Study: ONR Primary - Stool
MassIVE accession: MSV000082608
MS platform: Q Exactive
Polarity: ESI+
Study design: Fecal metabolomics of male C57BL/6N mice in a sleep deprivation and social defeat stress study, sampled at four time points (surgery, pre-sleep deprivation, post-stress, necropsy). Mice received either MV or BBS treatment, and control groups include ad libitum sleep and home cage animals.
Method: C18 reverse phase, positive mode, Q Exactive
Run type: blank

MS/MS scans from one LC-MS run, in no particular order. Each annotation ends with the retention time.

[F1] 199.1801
m/z 74.097(1.000) (C4H12N+);77.969(0.051);100.076(0.302) (C5H10NO+ (loss of C6H13N));126.953(0.060);176.980(0.252);199.180(0.272) (C11H23N2O+ (precursor)).
Annotation: C11H23N2O+; most likely C11H22N2O as [M+H]+. No structure assigned. Estimated probability 0.95. RT = 1.7 min.
Chance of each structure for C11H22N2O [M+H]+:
- 3-cyclohexyl-1,1-diethylurea, CCN(CC)C(=O)NC1CCCCC1: 11%
- something else: 89%

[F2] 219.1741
m/z 57.070(0.235) (C4H9+);72.937(0.009);81.070(0.007);111.968(0.009);119.086(0.013) (C9H11+);121.065(0.007);121.100(0.008);133.100(0.009);135.080(0.010) (C9H11O+ (loss of C6H12));135.117(0.014) (C10H15+ (loss of C5H8O));136.963(0.045);154.974(0.119);161.132(0.012) (C12H17+ (loss of C3H6O));163.111(0.094) (C11H15O+ (loss of C4H8));169.819(0.008);177.127(0.010) (C12H17O+ (loss of C3H6));203.143(0.060) (C14H19O+ (loss of CH4));219.174(1.000) (C15H23O+ (precursor)).
Annotation: C15H23O+; most likely C15H22O as [M+H]+. No structure assigned. Estimated probability 0.91. RT = 2.6 min.
Chance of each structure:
- 3,5-Di-tert-butylbenzaldehyde, CC(C)(C)c1cc(C=O)cc(C(C)(C)C)c1 as [M+H]+: 18%
- 3,5-Di-tert-butyl-4-hydroxybenzyl alcohol, CC(C)(C)c1cc(CO)cc(C(C)(C)C)c1O as [M+H-H2O]+: 8%
- something else: 74%

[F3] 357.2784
m/z 81.070(0.095) (C6H9+);93.974(0.053);95.086(0.069) (C7H11+);107.085(0.064) (C8H11+);119.085(0.071) (C9H11+);119.846(0.060);121.101(0.087) (C9H13+);133.101(0.072) (C10H13+);135.116(0.113) (C10H15+);147.117(0.081) (C11H15+);149.132(0.107) (C11H17+);161.133(0.069) (C12H17+);211.148(0.057) (C16H19+);215.180(0.105);221.153(0.103) (C14H21O2+);261.185(0.092) (C17H25O2+ (loss of C7H12));275.202(0.071);357.279(1.000) (C24H37O2+ (precursor)).
Annotation: Composition C24H37O2+; not identified further. Likely class: Steroids and steroid derivatives. Estimated probability 1.00. RT = 2.4 min

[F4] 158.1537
m/z 57.070(0.119) (C4H9+);76.933(0.026);102.091(0.485) (C5H12NO+ (loss of C4H8));117.959(0.067);135.970(0.018);158.154(1.000) (C9H20NO+ (precursor)).
Annotation: C9H20NO+; most likely C9H19NO as [M+H]+. No structure assigned. Estimated probability 0.97. RT = 2.3 min

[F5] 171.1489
m/z 65.906(0.044);72.045(0.603) (C3H6NO+ (loss of C6H13N));72.937(0.412);83.085(0.134) (C6H11+ (loss of C3H8N2O));88.932(0.114);89.071(1.000) (C3H9N2O+ (loss of C6H10));90.948(0.110);99.948(0.053);104.902(0.048);106.942(0.079);116.972(0.108);147.969(0.230);171.149(0.854) (C9H19N2O+ (precursor)).
Annotation: C9H19N2O+; most likely C9H18N2O as [M+H]+. No structure assigned. Estimated probability 0.97. RT = 4.3 min.
Chance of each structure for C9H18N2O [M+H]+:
- 3-Cyclohexyl-1,1-dimethylurea, CN(C)C(=O)NC1CCCCC1: 30%
- something else: 70%

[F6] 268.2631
m/z 50.024(0.040);57.070(0.094) (C4H9+);60.045(0.045) (C2H6NO+);69.070(0.094) (C5H9+);71.086(0.043) (C5H11+);83.086(0.190) (C6H11+);85.101(0.060) (C6H13+);90.886(0.043);95.085(0.070) (C7H11+);97.101(0.056) (C7H13+);148.882(0.049);226.253(0.201) (C15H32N+ (loss of C2H2O));268.263(1.000) (C17H34NO+ (precursor)).
Annotation: Composition C17H34NO+; not identified further. Estimated probability 1.00. RT = 2.4 min

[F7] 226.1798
m/z 57.070(0.123) (C4H9+);69.070(0.101) (C5H9+);79.054(0.097) (C6H7+);81.070(0.220) (C6H9+);83.086(0.207) (C6H11+);86.060(0.156) (C4H8NO+);93.070(0.089) (C7H9+);97.101(0.173) (C7H13+);100.076(0.636) (C5H10NO+);163.148(0.214) (C12H19+ (loss of CH5NO2));180.174(0.673) (C12H22N+ (loss of CH2O2));184.206(0.186);226.180(1.000) (C13H24NO2+ (precursor)).
Annotation: Composition C13H24NO2+; not identified further. Estimated probability 1.00. RT = 2.2 min

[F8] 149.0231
m/z 55.078(0.022);64.928(0.034);65.039(0.029) (C5H5+ (loss of C3O3));68.050(0.027);68.997(0.019) (C3HO2+ (loss of C5H4O));86.927(0.021);97.907(0.023);111.044(0.027);121.028(0.230) (C7H5O2+ (loss of CO));123.965(0.043);135.848(0.025);149.023(1.000) (C8H5O3+ (precursor)).
Annotation: Composition C8H5O3+; not identified further. Estimated probability 1.00. RT = 2.9 min

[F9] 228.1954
m/z 55.055(0.153) (C4H7+);67.054(0.229) (C5H7+);69.070(0.132) (C5H9+);81.070(0.468) (C6H9+);83.086(0.158) (C6H11+);95.085(1.000) (C7H11+);97.101(0.239) (C7H13+);107.085(0.117) (C8H11+);109.101(0.582) (C8H13+);109.878(0.104);133.101(0.167) (C10H13+ (loss of C3H13NO2));147.116(0.151);175.149(0.228) (C13H19+ (loss of 2 H2O + NH3));210.185(0.122) (C13H24NO+ (loss of H2O));217.125(0.098).
Annotation: Composition C13H26NO2+; not identified further. Estimated probability 1.00. RT = 2.3 min

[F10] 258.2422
m/z 57.070(0.048) (C4H9+);58.065(0.312) (C3H8N+);62.061(0.145) (C2H8NO+);71.086(0.096) (C5H11+);72.045(0.052) (C3H6NO+);85.102(0.041) (C6H13+);212.238(0.034);230.248(1.000) (C14H32NO+ (loss of CO));240.232(0.319) (C15H30NO+ (loss of H2O));258.244(0.361) (C15H32NO2+ (precursor)).
Annotation: Composition C15H32NO2+; not identified further. Likely class: Carboxylic acids and derivatives. Estimated probability 1.00. RT = 2.6 min

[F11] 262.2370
m/z 56.050(0.067) (C3H6N+);57.070(0.024) (C4H9+);58.065(0.041) (C3H8N+);74.060(0.041) (C3H8NO+);84.959(0.034);88.076(0.086) (C4H10NO+);118.085(0.030) (C5H12NO2+);122.081(0.103) (C4H12NO3+);214.216(0.364) (C13H28NO+ (loss of CH4O2));244.227(0.022) (C14H30NO2+ (loss of H2O));262.237(1.000) (C14H32NO3+ (precursor)).
Annotation: Composition C14H32NO3+; not identified further. Estimated probability 0.98. RT = 2.2 min

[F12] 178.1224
m/z 58.065(0.266) (C3H8N+);76.957(0.042);88.021(0.075);91.054(0.220) (C7H7+ (loss of C4H9NO));100.034(0.043);119.049(0.698) (C8H7O+ (loss of C3H9N));155.974(0.112);178.122(1.000) (C11H16NO+ (precursor)).
Annotation: Composition C11H16NO+; not identified further. Estimated probability 1.00. RT = 1.7 min.
Chance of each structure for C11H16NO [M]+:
- (3-formylphenyl)methyl-trimethylazanium, C[N+](C)(C)Cc1cccc(C=O)c1: 18%
- (2-formylphenyl)methyl-trimethylazanium, C[N+](C)(C)Cc1ccccc1C=O: 18%
- trimethyl(phenacyl)azanium, C[N+](C)(C)CC(=O)c1ccccc1: 16%
- (4-formylphenyl)methyl-trimethylazanium, C[N+](C)(C)Cc1ccc(C=O)cc1: 4%
- something else: 44%

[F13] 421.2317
m/z 141.089(0.029) (C6H14NaO2+);146.982(0.418) (C2H5NaO4P+);203.044(0.068) (C6H13NaO4P+);221.055(0.120) (C6H15NaO5P+);321.143(0.312) (C12H27NaO6P+);322.147(0.027);421.232(1.000) (C18H39NaO7P+ (precursor)).
Annotation: C18H39NaO7P+; most likely C18H39O7P as [M+Na]+. No structure assigned. Estimated probability 1.00. RT = 2.6 min

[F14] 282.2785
m/z 57.012(0.030);57.070(0.043) (C4H9+);60.045(0.067) (C2H6NO+);69.070(0.167) (C5H9+);71.086(0.092) (C5H11+);83.086(0.171) (C6H11+);85.101(0.043) (C6H13+);95.086(0.041) (C7H11+);97.101(0.099) (C7H13+);109.101(0.060) (C8H13+);111.117(0.055) (C8H15+);240.268(0.184) (C16H34N+ (loss of C2H2O));241.885(0.044);267.999(0.050);269.000(0.045);282.278(1.000) (C18H36NO+ (precursor)).
Annotation: Composition C18H36NO+; not identified further. Estimated probability 1.00. RT = 2.5 min.
Chance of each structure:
- N-[(E)-hexadec-2-enyl]acetamide, CCCCCCCCCCCCCC=CCNC(C)=O as [M+H]+: 26%
- N-[(2S,3R)-3-hydroxyhexadecan-2-yl]acetamide, CCCCCCCCCCCCCC(O)C(C)NC(C)=O as [M+H-H2O]+: 8%
- something else: 66%

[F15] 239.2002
m/z 55.055(0.067) (C4H7+);69.070(0.264) (C5H9+);83.086(0.136) (C6H11+);85.028(0.219) (C4H5O2+);89.060(0.260);99.044(1.000) (C5H7O2+);101.096(0.114) (C6H13O+);113.964(0.158);127.075(0.155) (C7H11O2+);131.974(0.189);133.086(0.119);139.112(0.135) (C9H15O+);167.143(0.063) (C11H19O+ (loss of C4H8O));173.001(0.119);174.980(0.193);197.996(0.121);221.190(0.121) (C15H25O+ (loss of H2O));239.200(0.475) (C15H27O2+ (precursor)).
Annotation: Composition C15H27O2+; not identified further. Estimated probability 1.00. RT = 2.6 min

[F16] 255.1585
m/z 57.070(0.093) (C4H9+);95.085(0.054) (C7H11+);100.075(0.056);109.101(0.180) (C8H13+);111.080(0.031);125.096(0.055) (C8H13O+);135.080(0.046) (C9H11O+);137.096(0.070) (C9H13O+);139.075(0.130) (C8H11O2+);149.132(0.130) (C11H17+);151.148(0.116) (C11H19+);167.143(0.081) (C11H19O+ (loss of C3H4O3));191.143(0.050) (C13H19O+ (loss of CH2O2 + H2O));193.158(0.045) (C13H21O+ (loss of CH2O3));195.138(1.000) (C12H19O2+ (loss of C2H4O2));196.141(0.048);255.158(0.081) (C14H23O4+ (precursor)).
Annotation: Composition C14H23O4+; not identified further. Estimated probability 0.99. RT = 2.3 min

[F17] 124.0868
m/z 83.060(0.065) (C4H7N2+ (loss of C2H3N));84.045(0.019);84.056(0.010) (C3H6N3+ (loss of C3H4));107.060(0.058) (C6H7N2+ (loss of NH3));124.087(1.000) (C6H10N3+ (precursor)).
Annotation: Composition C6H10N3+; not identified further. Likely class: Diazines. Estimated probability 1.00. RT = 4.8 min
